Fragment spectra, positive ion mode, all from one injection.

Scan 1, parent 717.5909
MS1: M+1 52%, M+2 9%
(184.0732) 1000 = C5H15NO4P+; (86.0963) 22
Call: Ion C40H82N2O6P+, likely [M+H]+ of C40H81N2O6P; structure open. Likely class: Sphingolipids. tR 11.3 min. CE 30.

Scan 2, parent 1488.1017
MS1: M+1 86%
(744.5540) 93; (198.0892) 21; (184.0732) 1000 = C5H15NO4P+
Call: Tentative composition C82H157N2O16P2+. tR 9.6 min. CE 30.

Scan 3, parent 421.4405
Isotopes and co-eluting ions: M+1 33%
(216.0019) 245; (127.0185) 279; (123.1165) 363 = C9H15+; (109.1009) 934 = C8H13+; (97.1012) 733 = C7H13+; (95.0856) 1000 = C7H11+; (83.0855) 818 = C6H11+; (81.0697) 623 = C6H9+; (57.8964) 252; (57.0696) 358 = C4H9+
(56.9224) 210
Call: The ion is C29H57O+. tR 10.5 min. CE 30.
Candidates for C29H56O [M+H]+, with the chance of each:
nonacosa-20,23-dien-11-ol, CCCCCC=CCC=CCCCCCCCCC(O)CCCCCCCCCC, p=0.20
nonacosa-20,23-dien-10-ol, CCCCCC=CCC=CCCCCCCCCCC(O)CCCCCCCCC, p=0.15
cyclononacosanone, O=C1CCCCCCCCCCCCCCCCCCCCCCCCCCCC1, p=0.04
none of these, p=0.61

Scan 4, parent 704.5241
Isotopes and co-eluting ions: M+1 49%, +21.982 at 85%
(535.4711) 1000 = C34H63O4+; (286.9518) 353; (279.9896) 328; (184.0727) 708 = C5H15NO4P+; (170.0575) 476 = C4H13NO4P+
Call: PC 30:1, C38H74NO8P, [M+H]+; phosphatidylcholine by its class-specific fragments. Sum composition; the individual chains are not resolved. tR 10.2 min. CE 30.

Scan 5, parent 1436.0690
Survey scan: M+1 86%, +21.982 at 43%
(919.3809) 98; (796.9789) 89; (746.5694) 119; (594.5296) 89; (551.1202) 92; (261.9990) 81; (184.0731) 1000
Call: Unknown. tR 11.5 min. CE 30.

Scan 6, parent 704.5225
(185.0770) 113; (184.0732) 1000 = C5H15NO4P+; (86.0963) 21
Call: Ion C38H75NO8P+, likely [M+H]+ of C38H74NO8P; structure open. Likely class: Glycerophospholipids. tR 9.6 min. CE 30.

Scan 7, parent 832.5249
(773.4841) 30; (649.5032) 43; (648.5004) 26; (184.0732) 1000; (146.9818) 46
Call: Tentative composition C45H80KNO8P+. tR 10.2 min. CE 30.

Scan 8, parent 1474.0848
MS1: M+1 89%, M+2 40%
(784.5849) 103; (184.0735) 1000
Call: Unassigned. tR 11.4 min. CE 30.

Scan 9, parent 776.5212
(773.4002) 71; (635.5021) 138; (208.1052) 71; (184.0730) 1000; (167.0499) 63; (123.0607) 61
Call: The ion is C42H76NNaO8P+. Likely class: Glycerophospholipids. This ion alone may not settle the call. tR 9.8 min. CE 30.

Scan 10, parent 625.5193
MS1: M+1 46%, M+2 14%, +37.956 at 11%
(625.5205) 1000 = precursor; (341.3044) 887 = C21H41O3+; (291.7238) 131; (164.0179) 147; (145.1007) 208 = C11H13+; (135.1164) 138 = C10H15+; (131.0857) 294 = C10H11+; (123.1166) 151 = C9H15+; (121.1011) 207 = C9H13+; (119.0856) 352 = C9H11+
(117.0701) 222 = C9H9+; (109.1006) 325 = C8H13+; (107.0863) 240 = C8H11+; (97.1017) 147 = C7H13+; (96.9774) 151; (95.0855) 551 = C7H11+; (93.0697) 329 = C7H9+; (91.0542) 322 = C7H7+; (85.1012) 173 = C6H13+; (83.0858) 188 = C6H11+
(81.0699) 355 = C6H9+; (79.0544) 333 = C6H7+; (71.0858) 271 = C5H11+; (67.0541) 238 = C5H7+
Call: Tentative composition C41H69O4+. tR 9.3 min. CE 30.

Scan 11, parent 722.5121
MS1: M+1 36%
(540.8240) 27; (364.2625) 38; (359.2594) 67; (200.2392) 26; (186.0776) 57; (185.0768) 229; (184.0733) 1000 = C5H15NO4P+; (146.9825) 39; (86.0965) 36; (84.0808) 32
(80.9089) 23
Call: The ion is C41H73NO7P+. Likely class: Glycerophospholipids. tR 11.2 min. CE 30.

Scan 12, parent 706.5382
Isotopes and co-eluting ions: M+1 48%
(184.0732) 1000 = C5H15NO4P+; (86.0961) 23
Call: Lipid PC 30:0 (C38H76NO8P, [M+H]+); chains and positions are not fixed. tR 10.5 min. CE 30.

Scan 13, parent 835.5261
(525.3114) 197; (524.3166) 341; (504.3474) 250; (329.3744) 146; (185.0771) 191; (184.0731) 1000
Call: Unassigned. tR 9.6 min. CE 30.

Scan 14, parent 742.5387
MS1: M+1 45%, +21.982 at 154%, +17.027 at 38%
(613.5195) 130 = C40H69O4+; (574.4942) 159; (573.4887) 1000; (529.7815) 97; (526.1480) 85; (492.6019) 114; (391.8273) 74; (184.0735) 226 = C5H15NO4P+; (170.0582) 328 = C4H13NO4P+; (131.8978) 81
(123.1163) 112 = C9H15+; (109.1013) 161 = C8H13+; (95.0852) 132 = C7H11+; (81.0698) 147 = C6H9+
Call: Ion C41H77NO8P+, likely [M+H]+ of C41H76NO8P; structure open. Likely class: Glycerophospholipids. tR 9.9 min. CE 30.

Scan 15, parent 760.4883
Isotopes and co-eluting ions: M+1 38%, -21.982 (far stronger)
(760.4890) 146 = precursor; (717.4524) 292; (620.4700) 93; (619.4689) 1000; (597.4887) 168; (515.6560) 63; (467.2373) 64; (461.2075) 73; (313.2726) 125 = C19H37O3+; (186.0789) 212
(185.0771) 255; (184.0730) 756; (164.0077) 457 = C2H8NNaO4P+; (120.9659) 305
Call: The ion is C41H72NNaO8P+. Likely class: Glycerophospholipids. tR 10.0 min. CE 30.

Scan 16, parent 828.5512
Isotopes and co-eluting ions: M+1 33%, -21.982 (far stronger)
(647.4924) 738; (406.7853) 473; (390.3815) 455; (184.0730) 1000; (146.9817) 531 = C2H5NaO4P+
Call: The ion is C46H80NNaO8P+. Likely class: Glycerophospholipids. This ion alone may not settle the call. tR 11.5 min. CE 30.

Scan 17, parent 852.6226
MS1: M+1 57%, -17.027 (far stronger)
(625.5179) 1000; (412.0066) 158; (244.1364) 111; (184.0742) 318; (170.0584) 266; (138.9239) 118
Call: No annotation. tR 10.8 min. CE 30.

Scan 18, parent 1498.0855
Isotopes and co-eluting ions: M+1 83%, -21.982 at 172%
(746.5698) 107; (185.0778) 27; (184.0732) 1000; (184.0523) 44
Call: Unknown. tR 11.4 min. CE 30.

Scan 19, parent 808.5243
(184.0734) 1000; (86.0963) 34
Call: The ion is C43H80KNO8P+. Likely class: Glycerophospholipids. This ion alone may not settle the call. tR 10.7 min. CE 30.

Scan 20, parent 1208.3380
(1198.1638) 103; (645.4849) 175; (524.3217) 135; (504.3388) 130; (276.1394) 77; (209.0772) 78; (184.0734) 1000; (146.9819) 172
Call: Unassigned. tR 9.4 min. CE 30.

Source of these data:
Organism: Caenorhabditis elegans
Mass spectrometer: Thermo Orbitrap ID-X Tribrid
Material: whole worms (day 1 adults)
Medium: NGM plates with OP50, 51 mM NaCl
Time: day 1 adult
Genotype: wild type
Method: positive mode lipidomics, C18
Sample: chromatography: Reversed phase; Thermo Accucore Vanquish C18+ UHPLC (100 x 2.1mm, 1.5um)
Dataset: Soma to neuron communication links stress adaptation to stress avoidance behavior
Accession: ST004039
